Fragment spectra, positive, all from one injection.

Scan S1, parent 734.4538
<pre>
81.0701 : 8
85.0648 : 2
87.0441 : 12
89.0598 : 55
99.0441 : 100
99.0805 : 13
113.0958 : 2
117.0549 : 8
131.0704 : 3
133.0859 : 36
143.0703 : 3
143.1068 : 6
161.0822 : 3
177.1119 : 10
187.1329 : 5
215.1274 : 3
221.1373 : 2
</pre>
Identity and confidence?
Ion C33H68NO16+, likely [M+NH4]+ of C33H64O16; structure open. Elutes at 7.0 min.
Peaks: 81.0701 C6H9+; 87.0441 C4H7O2+; 89.0598 C4H9O2+; 99.0441 C5H7O2+; 99.0805 C6H11O+; 117.0549 C5H9O3+; 133.0859 C6H13O3+; 143.1068 C8H15O2+; 177.1119 C8H17O4+; 187.1329 C10H19O3+

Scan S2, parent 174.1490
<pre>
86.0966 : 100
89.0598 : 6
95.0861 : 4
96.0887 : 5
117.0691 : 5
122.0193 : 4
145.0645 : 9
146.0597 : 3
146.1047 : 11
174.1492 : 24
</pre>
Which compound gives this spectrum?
Ion C9H20NO2+, likely [M+H]+ of C9H19NO2; structure open. Elutes at 7.0 min.
Peaks: 86.0966 C5H12N+ (C4H8O2 lost); 174.1492 precursor

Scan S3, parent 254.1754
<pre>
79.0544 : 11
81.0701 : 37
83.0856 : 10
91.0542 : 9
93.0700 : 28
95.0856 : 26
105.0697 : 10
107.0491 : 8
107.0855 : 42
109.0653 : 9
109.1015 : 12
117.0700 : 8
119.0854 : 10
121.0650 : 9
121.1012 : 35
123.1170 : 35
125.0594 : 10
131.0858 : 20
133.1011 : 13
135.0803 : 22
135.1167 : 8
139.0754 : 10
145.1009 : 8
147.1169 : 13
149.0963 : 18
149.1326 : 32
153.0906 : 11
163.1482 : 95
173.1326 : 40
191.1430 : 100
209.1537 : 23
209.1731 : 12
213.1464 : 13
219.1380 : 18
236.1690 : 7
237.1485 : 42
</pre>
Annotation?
The ion is C14H24NO3+. Elutes at 7.0 min.
Peaks: 79.0544 C6H7+; 81.0701 C6H9+; 83.0856 C6H11+; 91.0542 C7H7+; 93.0700 C7H9+; 95.0856 C7H11+; 105.0697 C8H9+; 107.0491 C7H7O+; 107.0855 C8H11+; 109.0653 C7H9O+; 109.1015 C8H13+; 117.0700 C9H9+; 119.0854 C9H11+; 121.0650 C8H9O+; 121.1012 C9H13+; 123.1170 C9H15+; 125.0594 C7H9O2+; 131.0858 C10H11+; 133.1011 C10H13+; 135.0803 C9H11O+; 135.1167 C10H15+; 139.0754 C8H11O2+; 145.1009 C11H13+; 147.1169 C11H15+; 149.0963 C10H13O+; 149.1326 C11H17+; 153.0906 C9H13O2+; 163.1482 C12H19+ (C2H5NO3 lost); 173.1326 C13H17+ (CH7NO3 lost); 191.1430 C13H19O+ (CH5NO2 lost); 209.1537 C13H21O2+ (CH3NO lost); 219.1380 C14H19O2+ (H2O + NH3 lost); 237.1485 C14H21O3+ (NH3 lost)

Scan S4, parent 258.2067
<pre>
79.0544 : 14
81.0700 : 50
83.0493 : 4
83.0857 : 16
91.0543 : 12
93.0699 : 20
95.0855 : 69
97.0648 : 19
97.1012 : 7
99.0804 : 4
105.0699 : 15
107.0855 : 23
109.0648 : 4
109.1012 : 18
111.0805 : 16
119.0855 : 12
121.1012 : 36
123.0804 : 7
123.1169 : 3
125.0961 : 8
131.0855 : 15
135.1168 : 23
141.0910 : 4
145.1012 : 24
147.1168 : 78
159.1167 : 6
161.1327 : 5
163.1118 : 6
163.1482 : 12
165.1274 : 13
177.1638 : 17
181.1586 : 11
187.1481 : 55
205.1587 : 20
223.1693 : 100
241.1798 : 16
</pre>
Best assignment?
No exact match. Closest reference: ilicic acid, C=C(C(=O)O)C1CCC2(C)CCCC(C)(O)C2C1 ([M+NH4]+ 270.2064), shifted by -12.0000 (-C). That gives C14H24O3 ([M+NH4]+). The link is tentative. Elutes at 7.0 min.
Peaks: 79.0544 C6H7+; 81.0700 C6H9+; 83.0493 C5H7O+; 83.0857 C6H11+; 91.0543 C7H7+; 93.0699 C7H9+; 95.0855 C7H11+; 97.1012 C7H13+; 105.0699 C8H9+; 107.0855 C8H11+; 109.1012 C8H13+; 111.0805 C7H11O+; 119.0855 C9H11+; 121.1012 C9H13+; 123.0804 C8H11O+; 131.0855 C10H11+; 135.1168 C10H15+; 141.0910 C8H13O2+; 145.1012 C11H13+; 147.1168 C11H15+; 159.1167 C12H15+ (C2H13NO3 lost); 161.1327 C12H17+ (C2H11NO3 lost); 163.1482 C12H19+ (C2H9NO3 lost); 177.1638 C13H21+ (CH7NO3 lost); 187.1481 C14H19+ (H9NO3 lost); 205.1587 C14H21O+ (2 H2O + NH3 lost); 223.1693 C14H23O2+ (H2O + NH3 lost)

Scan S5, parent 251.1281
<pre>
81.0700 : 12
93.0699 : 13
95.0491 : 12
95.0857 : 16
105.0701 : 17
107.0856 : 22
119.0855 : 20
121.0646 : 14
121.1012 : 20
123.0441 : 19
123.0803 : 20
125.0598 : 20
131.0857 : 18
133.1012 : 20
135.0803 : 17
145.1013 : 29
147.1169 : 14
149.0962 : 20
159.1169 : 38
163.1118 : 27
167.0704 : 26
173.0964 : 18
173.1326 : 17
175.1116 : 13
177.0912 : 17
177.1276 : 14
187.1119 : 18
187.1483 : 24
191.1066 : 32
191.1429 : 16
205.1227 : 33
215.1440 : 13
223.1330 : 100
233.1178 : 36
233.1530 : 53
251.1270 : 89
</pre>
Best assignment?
The ion is C14H19O4+. Elutes at 7.1 min.
Peaks: 81.0700 C6H9+; 93.0699 C7H9+; 95.0491 C6H7O+; 95.0857 C7H11+; 105.0701 C8H9+; 107.0856 C8H11+; 119.0855 C9H11+; 121.0646 C8H9O+; 121.1012 C9H13+; 123.0441 C7H7O2+; 123.0803 C8H11O+; 125.0598 C7H9O2+; 131.0857 C10H11+; 133.1012 C10H13+; 135.0803 C9H11O+; 145.1013 C11H13+; 147.1169 C11H15+; 149.0962 C10H13O+; 159.1169 C12H15+ (C2H4O4 lost); 163.1118 C11H15O+ (C3H4O3 lost); 167.0704 C9H11O3+ (C5H8O lost); 173.0964 C12H13O+ (C2H6O3 lost); 173.1326 C13H17+ (CH2O4 lost); 175.1116 C12H15O+ (C2H4O3 lost); 177.0912 C11H13O2+ (C3H6O2 lost); 177.1276 C12H17O+ (C2H2O3 lost); 187.1119 C13H15O+ (CH2O2 + H2O lost); 191.1066 C12H15O2+ (C2H4O2 lost); 205.1227 C13H17O2+ (CH2O2 lost); 223.1330 C13H19O3+ (CO lost); 233.1178 C14H17O3+ (H2O lost); 251.1270 precursor

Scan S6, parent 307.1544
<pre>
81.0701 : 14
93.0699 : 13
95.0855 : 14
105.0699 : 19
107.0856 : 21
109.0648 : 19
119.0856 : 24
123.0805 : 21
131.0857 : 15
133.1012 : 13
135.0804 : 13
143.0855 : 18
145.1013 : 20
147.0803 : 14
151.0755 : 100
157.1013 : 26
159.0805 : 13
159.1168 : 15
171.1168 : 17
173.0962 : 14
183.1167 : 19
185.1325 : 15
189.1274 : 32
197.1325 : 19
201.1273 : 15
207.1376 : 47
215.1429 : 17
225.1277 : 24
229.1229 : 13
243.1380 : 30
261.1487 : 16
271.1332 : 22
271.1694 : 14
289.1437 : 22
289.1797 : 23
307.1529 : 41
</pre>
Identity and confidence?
Ion C17H23O5+, likely [M+H]+ of C17H22O5; structure open. Elutes at 7.1 min.
Ranked candidates for C17H22O5 [M+H]+: 26% Tenulin, CC1CC2OC(=O)C3(C)C2C(OC3(C)O)C2(C)C(=O)C=CC12; 15% CC12C(=O)OC3CC4C(=O)CCCC4C4(CCC1(O)OC4)C32; 59% something else
Peaks: 81.0701 C6H9+; 93.0699 C7H9+; 95.0855 C7H11+; 105.0699 C8H9+; 107.0856 C8H11+; 109.0648 C7H9O+; 119.0856 C9H11+; 123.0805 C8H11O+; 131.0857 C10H11+; 133.1012 C10H13+; 135.0804 C9H11O+; 143.0855 C11H11+; 145.1013 C11H13+; 147.0803 C10H11O+; 151.0755 C9H11O2+; 157.1013 C12H13+; 159.0805 C11H11O+; 159.1168 C12H15+; 171.1168 C13H15+; 173.0962 C12H13O+; 183.1167 C14H15+; 185.1325 C14H17+; 189.1274 C13H17O+; 197.1325 C15H17+; 201.1273 C14H17O+; 207.1376 C13H19O2+; 215.1429 C15H19O+ (C2H4O4 lost); 225.1277 C16H17O+ (CH6O4 lost); 229.1229 C15H17O2+ (C2H6O3 lost); 243.1380 C16H19O2+ (CH2O2 + H2O lost); 261.1487 C16H21O3+ (CH2O2 lost); 271.1332 C17H19O3+ (2 H2O lost); 289.1437 C17H21O4+ (H2O lost); 307.1529 precursor

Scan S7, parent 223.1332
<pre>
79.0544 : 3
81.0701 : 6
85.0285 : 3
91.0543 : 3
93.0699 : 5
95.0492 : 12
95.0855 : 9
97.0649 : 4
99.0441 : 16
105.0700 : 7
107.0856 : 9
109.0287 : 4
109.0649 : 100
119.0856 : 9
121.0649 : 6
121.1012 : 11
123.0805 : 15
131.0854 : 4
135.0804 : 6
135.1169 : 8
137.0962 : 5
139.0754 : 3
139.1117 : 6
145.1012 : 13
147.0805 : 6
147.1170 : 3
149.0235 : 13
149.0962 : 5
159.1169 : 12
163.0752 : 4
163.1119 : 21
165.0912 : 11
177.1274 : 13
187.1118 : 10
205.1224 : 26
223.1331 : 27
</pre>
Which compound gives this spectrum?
The ion is C13H19O3+. Co-elutes with S5, which gives this ion as a fragment: possibly formed in the source. Elutes at 7.1 min.
Peaks: 81.0701 C6H9+; 93.0699 C7H9+; 95.0492 C6H7O+; 95.0855 C7H11+; 99.0441 C5H7O2+; 105.0700 C8H9+; 107.0856 C8H11+; 109.0287 C6H5O2+; 109.0649 C7H9O+; 119.0856 C9H11+; 121.0649 C8H9O+; 121.1012 C9H13+; 123.0805 C8H11O+; 131.0854 C10H11+ (C3H8O3 lost); 135.0804 C9H11O+ (C4H8O2 lost); 135.1169 C10H15+ (C3H4O3 lost); 137.0962 C9H13O+ (C4H6O2 lost); 139.1117 C9H15O+ (C4H4O2 lost); 145.1012 C11H13+ (C2H6O3 lost); 147.0805 C10H11O+ (C3H8O2 lost); 149.0962 C10H13O+ (C3H6O2 lost); 159.1169 C12H15+ (CH2O2 + H2O lost); 163.1119 C11H15O+ (C2H4O2 lost); 165.0912 C10H13O2+ (C3H6O lost); 177.1274 C12H17O+ (CH2O2 lost); 187.1118 C13H15O+ (2 H2O lost); 205.1224 C13H17O2+ (H2O lost); 223.1331 precursor

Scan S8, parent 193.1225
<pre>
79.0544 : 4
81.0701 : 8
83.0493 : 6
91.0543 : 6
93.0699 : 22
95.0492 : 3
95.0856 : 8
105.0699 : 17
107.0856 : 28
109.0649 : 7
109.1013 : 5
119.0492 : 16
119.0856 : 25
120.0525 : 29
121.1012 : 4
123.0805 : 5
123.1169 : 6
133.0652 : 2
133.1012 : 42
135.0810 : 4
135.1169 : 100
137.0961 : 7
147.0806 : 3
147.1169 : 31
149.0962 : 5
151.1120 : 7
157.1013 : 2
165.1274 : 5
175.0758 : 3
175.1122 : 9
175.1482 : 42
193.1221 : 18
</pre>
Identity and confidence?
The ion is C12H17O2+. Elutes at 7.1 min.
Peaks: 79.0544 C6H7+; 81.0701 C6H9+; 83.0493 C5H7O+; 91.0543 C7H7+; 93.0699 C7H9+; 95.0856 C7H11+ (C5H6O2 lost); 105.0699 C8H9+ (C4H8O2 lost); 107.0856 C8H11+ (C4H6O2 lost); 109.0649 C7H9O+ (C5H8O lost); 109.1013 C8H13+ (C4H4O2 lost); 119.0492 C8H7O+ (C4H10O lost); 119.0856 C9H11+ (C3H6O2 lost); 123.0805 C8H11O+ (C4H6O lost); 123.1169 C9H15+ (C3H2O2 lost); 133.1012 C10H13+ (C2H4O2 lost); 135.1169 C10H15+ (C2H2O2 lost); 137.0961 C9H13O+ (C3H4O lost); 147.1169 C11H15+ (CH2O2 lost); 149.0962 C10H13O+ (C2H4O lost); 151.1120 C10H15O+ (C2H2O lost); 165.1274 C11H17O+ (CO lost); 175.1122 C12H15O+ (H2O lost); 193.1221 precursor

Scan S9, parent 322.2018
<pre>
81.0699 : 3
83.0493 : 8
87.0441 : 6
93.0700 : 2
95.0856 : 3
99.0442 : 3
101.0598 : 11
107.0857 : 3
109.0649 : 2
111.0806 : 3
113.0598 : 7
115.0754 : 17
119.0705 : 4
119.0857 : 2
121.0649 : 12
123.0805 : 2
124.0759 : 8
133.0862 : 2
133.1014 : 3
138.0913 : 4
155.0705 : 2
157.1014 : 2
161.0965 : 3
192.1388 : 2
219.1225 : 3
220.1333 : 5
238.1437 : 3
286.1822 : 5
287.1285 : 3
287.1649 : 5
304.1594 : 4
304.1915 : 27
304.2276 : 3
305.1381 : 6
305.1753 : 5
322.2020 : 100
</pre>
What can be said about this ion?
The ion is C18H28NO4+. Elutes at 7.1 min.
Peaks: 81.0699 C6H9+; 83.0493 C5H7O+; 87.0441 C4H7O2+; 93.0700 C7H9+; 95.0856 C7H11+; 99.0442 C5H7O2+; 101.0598 C5H9O2+; 107.0857 C8H11+; 109.0649 C7H9O+; 111.0806 C7H11O+; 113.0598 C6H9O2+; 115.0754 C6H11O2+; 119.0705 C5H11O3+; 119.0857 C9H11+; 121.0649 C8H9O+; 123.0805 C8H11O+; 124.0759 C7H10NO+; 133.1014 C10H13+; 138.0913 C8H12NO+; 155.0705 C8H11O3+; 157.1014 C12H13+; 161.0965 C11H13O+; 192.1388 C12H18NO+; 220.1333 C13H18NO2+; 238.1437 C13H20NO3+ (C5H8O lost); 287.1649 C18H23O3+ (H2O + NH3 lost); 304.1915 C18H26NO3+ (H2O lost); 305.1753 C18H25O4+ (NH3 lost); 322.2020 precursor

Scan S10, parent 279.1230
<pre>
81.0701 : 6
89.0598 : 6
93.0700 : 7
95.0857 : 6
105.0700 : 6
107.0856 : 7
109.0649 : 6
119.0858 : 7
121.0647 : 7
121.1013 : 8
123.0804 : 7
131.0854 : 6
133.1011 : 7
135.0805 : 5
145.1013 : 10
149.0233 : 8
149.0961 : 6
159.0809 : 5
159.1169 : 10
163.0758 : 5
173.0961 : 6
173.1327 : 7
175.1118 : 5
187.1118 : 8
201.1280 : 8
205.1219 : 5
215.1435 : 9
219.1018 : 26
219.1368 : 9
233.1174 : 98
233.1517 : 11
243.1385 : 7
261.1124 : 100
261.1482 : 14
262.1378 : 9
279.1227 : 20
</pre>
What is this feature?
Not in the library, but it fragments like a known compound (CC(C(=O)O)=C1CCC2(C)CCC(=O)C(C)C2C1=O) offset by +13.9793 = +O -H2. So [M+H]+ of C15H18O5. The scaffold is a hypothesis. Elutes at 7.1 min.
Peaks: 81.0701 C6H9+; 93.0700 C7H9+; 95.0857 C7H11+; 105.0700 C8H9+; 107.0856 C8H11+; 109.0649 C7H9O+; 119.0858 C9H11+; 121.0647 C8H9O+; 121.1013 C9H13+; 123.0804 C8H11O+; 131.0854 C10H11+; 133.1011 C10H13+; 135.0805 C9H11O+; 145.1013 C11H13+; 149.0961 C10H13O+; 159.0809 C11H11O+; 159.1169 C12H15+; 163.0758 C10H11O2+; 173.0961 C12H13O+; 173.1327 C13H17+; 175.1118 C12H15O+; 187.1118 C13H15O+ (C2H4O4 lost); 201.1280 C14H17O+ (CH2O4 lost); 205.1219 C13H17O2+ (C2H2O3 lost); 219.1018 C13H15O3+ (C2H4O2 lost); 233.1174 C14H17O3+ (CH2O2 lost); 261.1124 C15H17O4+ (H2O lost); 279.1227 precursor

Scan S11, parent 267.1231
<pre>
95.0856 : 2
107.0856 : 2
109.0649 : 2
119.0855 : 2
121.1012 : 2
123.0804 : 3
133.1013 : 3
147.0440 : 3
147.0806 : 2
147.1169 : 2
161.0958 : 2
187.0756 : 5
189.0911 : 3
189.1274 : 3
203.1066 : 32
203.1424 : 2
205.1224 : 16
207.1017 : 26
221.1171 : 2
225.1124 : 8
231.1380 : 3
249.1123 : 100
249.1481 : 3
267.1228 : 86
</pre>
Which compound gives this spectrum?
The ion is C14H19O5+. Elutes at 7.2 min.
Peaks: 187.0756 C12H11O2+ (C2H8O3 lost); 203.1066 C13H15O2+ (CH2O2 + H2O lost); 205.1224 C13H17O2+ (CH2O3 lost); 207.1017 C12H15O3+ (C2H4O2 lost); 225.1124 C12H17O4+ (C2H2O lost); 249.1123 C14H17O4+ (H2O lost); 267.1228 precursor

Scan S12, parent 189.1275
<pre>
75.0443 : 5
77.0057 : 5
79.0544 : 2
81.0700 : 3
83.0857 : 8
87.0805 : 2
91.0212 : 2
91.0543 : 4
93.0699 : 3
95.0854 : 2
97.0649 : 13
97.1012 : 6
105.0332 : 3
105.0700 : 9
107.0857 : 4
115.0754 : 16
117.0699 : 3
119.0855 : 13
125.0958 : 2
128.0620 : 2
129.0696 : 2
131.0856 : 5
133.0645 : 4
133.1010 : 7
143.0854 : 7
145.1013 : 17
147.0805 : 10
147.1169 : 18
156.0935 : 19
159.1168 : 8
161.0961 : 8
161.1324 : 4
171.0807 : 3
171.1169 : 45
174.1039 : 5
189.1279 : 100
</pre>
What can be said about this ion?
The ion is C13H17O+. Elutes at 7.3 min.
Peaks: 79.0544 C6H7+; 81.0700 C6H9+; 83.0857 C6H11+; 87.0805 C5H11O+; 91.0543 C7H7+ (C6H10O lost); 93.0699 C7H9+ (C6H8O lost); 95.0854 C7H11+ (C6H6O lost); 97.0649 C6H9O+ (C7H8 lost); 97.1012 C7H13+ (C6H4O lost); 105.0332 C7H5O+ (C6H12 lost); 105.0700 C8H9+ (C5H8O lost); 107.0857 C8H11+ (C5H6O lost); 117.0699 C9H9+ (C4H8O lost); 119.0855 C9H11+ (C4H6O lost); 125.0958 C8H13O+ (C5H4 lost); 129.0696 C10H9+ (C3H8O lost); 131.0856 C10H11+ (C3H6O lost); 133.0645 C9H9O+ (C4H8 lost); 133.1010 C10H13+ (C3H4O lost); 143.0854 C11H11+ (C2H6O lost); 145.1013 C11H13+ (C2H4O lost); 147.0805 C10H11O+ (C3H6 lost); 147.1169 C11H15+ (C2H2O lost); 156.0935 C12H12+•; 159.1168 C12H15+ (CH2O lost); 161.0961 C11H13O+ (C2H4 lost); 161.1324 C12H17+ (CO lost); 171.1169 C13H15+ (H2O lost); 174.1039 C12H14O+•; 189.1279 precursor

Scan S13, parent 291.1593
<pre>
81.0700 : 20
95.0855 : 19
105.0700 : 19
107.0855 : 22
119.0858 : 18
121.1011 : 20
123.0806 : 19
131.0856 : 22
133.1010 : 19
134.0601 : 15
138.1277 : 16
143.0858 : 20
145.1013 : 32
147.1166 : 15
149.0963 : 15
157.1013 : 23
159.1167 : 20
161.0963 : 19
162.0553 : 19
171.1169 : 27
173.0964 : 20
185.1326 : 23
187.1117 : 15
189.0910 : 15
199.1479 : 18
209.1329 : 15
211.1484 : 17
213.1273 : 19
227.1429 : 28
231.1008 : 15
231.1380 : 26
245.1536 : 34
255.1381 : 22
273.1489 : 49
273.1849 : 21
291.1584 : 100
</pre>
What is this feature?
The ion is C17H23O4+. Elutes at 7.3 min.
Peaks: 81.0700 C6H9+; 95.0855 C7H11+; 105.0700 C8H9+; 107.0855 C8H11+; 119.0858 C9H11+; 121.1011 C9H13+; 123.0806 C8H11O+; 131.0856 C10H11+; 133.1010 C10H13+; 143.0858 C11H11+; 145.1013 C11H13+; 147.1166 C11H15+; 149.0963 C10H13O+; 157.1013 C12H13+; 159.1167 C12H15+; 161.0963 C11H13O+; 171.1169 C13H15+; 173.0964 C12H13O+; 185.1326 C14H17+; 187.1117 C13H15O+; 189.0910 C12H13O2+; 199.1479 C15H19+ (C2H4O4 lost); 209.1329 C16H17+ (CH6O4 lost); 211.1484 C16H19+ (CH4O4 lost); 213.1273 C15H17O+ (C2H6O3 lost); 227.1429 C16H19O+ (CH2O2 + H2O lost); 231.1008 C14H15O3+ (C3H8O lost); 231.1380 C15H19O2+ (C2H4O2 lost); 245.1536 C16H21O2+ (CH2O2 lost); 255.1381 C17H19O2+ (2 H2O lost); 273.1489 C17H21O3+ (H2O lost); 291.1584 precursor

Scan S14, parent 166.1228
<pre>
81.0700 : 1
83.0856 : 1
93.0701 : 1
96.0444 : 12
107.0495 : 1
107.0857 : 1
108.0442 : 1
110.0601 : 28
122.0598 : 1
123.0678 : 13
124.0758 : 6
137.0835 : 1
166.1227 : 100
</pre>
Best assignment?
The ion is C10H16NO+. Elutes at 7.3 min.
Peaks: 96.0444 C5H6NO+ (C5H10 lost); 110.0601 C6H8NO+ (C4H8 lost); 122.0598 C7H8NO+ (C3H8 lost); 123.0678 C7H9NO+•; 124.0758 C7H10NO+ (C3H6 lost); 166.1227 precursor

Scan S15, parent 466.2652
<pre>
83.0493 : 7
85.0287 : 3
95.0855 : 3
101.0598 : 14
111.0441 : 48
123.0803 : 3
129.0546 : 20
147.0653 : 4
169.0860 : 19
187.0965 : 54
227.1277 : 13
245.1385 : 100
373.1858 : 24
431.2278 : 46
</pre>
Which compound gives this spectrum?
Ion C21H40NO10+, likely [M+NH4]+ of C21H36O10; structure open. Elutes at 7.4 min.
Peaks: 83.0493 C5H7O+; 101.0598 C5H9O2+; 111.0441 C6H7O2+; 129.0546 C6H9O3+; 147.0653 C6H11O4+; 169.0860 C9H13O3+; 187.0965 C9H15O4+; 227.1277 C12H19O4+; 245.1385 C12H21O5+; 373.1858 C18H29O8+ (C3H11NO2 lost); 431.2278 C21H35O9+ (H2O + NH3 lost)

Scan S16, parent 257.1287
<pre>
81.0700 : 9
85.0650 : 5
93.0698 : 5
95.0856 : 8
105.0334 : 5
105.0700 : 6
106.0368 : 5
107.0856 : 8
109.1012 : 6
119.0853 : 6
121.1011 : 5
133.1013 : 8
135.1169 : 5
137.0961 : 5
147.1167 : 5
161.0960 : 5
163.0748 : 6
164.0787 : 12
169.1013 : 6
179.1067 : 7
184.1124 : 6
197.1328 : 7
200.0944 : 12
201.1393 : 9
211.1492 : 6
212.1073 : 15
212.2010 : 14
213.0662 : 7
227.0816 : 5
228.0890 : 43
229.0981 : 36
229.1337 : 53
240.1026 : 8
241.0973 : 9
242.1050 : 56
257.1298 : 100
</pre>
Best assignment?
The ion is C15H17N2O2+. Elutes at 7.4 min.
Peaks: 81.0700 C6H9+; 85.0650 C5H9O+; 93.0698 C7H9+; 95.0856 C7H11+; 105.0334 C7H5O+; 105.0700 C8H9+; 107.0856 C8H11+; 109.1012 C8H13+; 119.0853 C9H11+; 121.1011 C9H13+; 133.1013 C10H13+; 137.0961 C9H13O+; 147.1167 C11H15+; 161.0960 C11H13O+ (C4H4N2O lost); 163.0748 C10H11O2+ (C5H6N2 lost); 169.1013 C13H13+ (C2H4N2O2 lost); 179.1067 C11H15O2+ (C4H2N2 lost); 184.1124 C13H14N+ (C2H3NO2 lost); 200.0944 C12H12N2O+•; 201.1393 C13H17N2+ (C2O2 lost); 212.1073 C14H14NO+ (CH3NO lost); 213.0662 C12H9N2O2+ (C3H8 lost); 227.0816 C13H11N2O2+ (C2H6 lost); 228.0890 C13H12N2O2+•; 229.0981 C13H13N2O2+ (C2H4 lost); 229.1337 C14H17N2O+ (CO lost); 240.1026 C15H14NO2+ (NH3 lost); 241.0973 C14H13N2O2+ (CH4 lost); 242.1050 C14H14N2O2+•; 257.1298 precursor

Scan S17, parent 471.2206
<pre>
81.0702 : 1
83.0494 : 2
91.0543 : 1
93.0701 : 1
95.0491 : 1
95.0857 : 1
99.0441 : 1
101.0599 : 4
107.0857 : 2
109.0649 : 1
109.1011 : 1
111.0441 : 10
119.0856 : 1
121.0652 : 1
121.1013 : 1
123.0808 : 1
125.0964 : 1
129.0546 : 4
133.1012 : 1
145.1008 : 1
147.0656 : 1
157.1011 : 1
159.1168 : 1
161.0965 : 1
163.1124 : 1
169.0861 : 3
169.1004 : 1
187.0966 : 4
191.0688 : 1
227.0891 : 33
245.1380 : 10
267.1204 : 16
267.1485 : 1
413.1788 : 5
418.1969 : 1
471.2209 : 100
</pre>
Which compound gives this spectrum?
Ion C21H36NaO10+, likely [M+Na]+ of C21H36O10; structure open. Elutes at 7.4 min.
Peaks: 83.0494 C5H7O+; 101.0599 C5H9O2+; 107.0857 C8H11+; 111.0441 C6H7O2+; 123.0808 C8H11O+; 129.0546 C6H9O3+; 169.0861 C9H13O3+; 187.0966 C9H15O4+; 227.0891 C9H16NaO5+; 245.1380 C12H21O5+; 267.1204 C12H20NaO5+; 413.1788 C18H30NaO9+ (C3H6O lost); 471.2209 precursor

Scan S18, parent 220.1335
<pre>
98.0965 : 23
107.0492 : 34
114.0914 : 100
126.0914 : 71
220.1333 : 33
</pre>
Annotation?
Ion C13H18NO2+, likely [M+H]+ of C13H17NO2; structure open. Elutes at 7.5 min.
Peaks: 98.0965 C6H12N+; 107.0492 C7H7O+; 114.0914 C6H12NO+; 126.0914 C7H12NO+ (C6H6O lost); 220.1333 precursor

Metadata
Source given for the study: environmental samples
MS platform: Q Exactive
Preparation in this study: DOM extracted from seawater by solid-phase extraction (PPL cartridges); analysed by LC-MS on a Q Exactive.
Sample: extract: solid-phase extraction (PPL); setting: coral reef; method: Q Exactive LC-MS; material: coral reef seawater dissolved organic matter
Title: DOM - Curacao Coral Reef
